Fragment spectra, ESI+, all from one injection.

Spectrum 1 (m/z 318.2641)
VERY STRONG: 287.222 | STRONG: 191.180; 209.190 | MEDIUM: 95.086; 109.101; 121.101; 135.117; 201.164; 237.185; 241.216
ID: Ion formula C17H36NO4+; adduct and structure open. Confidence 1.00. Observed at 24.3 min.
Fragment ions: 95.086: C7H11+; 109.101: C8H13+; 121.101: C9H13+; 135.117: C10H15+; 191.180: C14H23+; 201.164: C15H21+; 209.190: C14H25O+; 237.185: C15H25O2+ (loss of C2H11NO2); 241.216: C15H29O2+ (loss of C2H7NO2); 287.222: C16H31O4+ (loss of CH5N)

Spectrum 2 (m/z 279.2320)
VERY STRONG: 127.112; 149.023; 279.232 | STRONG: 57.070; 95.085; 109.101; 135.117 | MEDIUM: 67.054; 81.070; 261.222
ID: Ion formula C18H31O2+; adduct and structure open. Confidence 0.99. Observed at 24.3 min.
Fragment ions: 57.070: C4H9+; 67.054: C5H7+; 81.070: C6H9+; 95.085: C7H11+; 109.101: C8H13+; 127.112: C8H15O+; 135.117: C10H15+; 261.222: C18H29O+ (loss of H2O); 279.232: precursor

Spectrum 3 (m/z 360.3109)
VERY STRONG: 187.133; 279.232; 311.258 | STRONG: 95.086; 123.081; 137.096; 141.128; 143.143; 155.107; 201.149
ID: Ion C20H42NO4+, likely [M+NH4]+ of C20H38O4; structure open. Confidence 0.87. Observed at 24.4 min.
Fragment ions: 95.086: C7H11+; 123.081: C8H11O+; 137.096: C9H13O+; 141.128: C9H17O+; 143.143: C9H19O+; 155.107: C9H15O2+; 187.133: C10H19O3+; 201.149: C11H21O3+; 279.232: C18H31O2+ (loss of C2H11NO2); 311.258: C19H35O3+ (loss of CH7NO)

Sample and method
Source given for the study: environmental samples
Extract: PPL solid-phase extraction
Method: laboratory 24
Material: algae extract 45% in marine DOM
Study: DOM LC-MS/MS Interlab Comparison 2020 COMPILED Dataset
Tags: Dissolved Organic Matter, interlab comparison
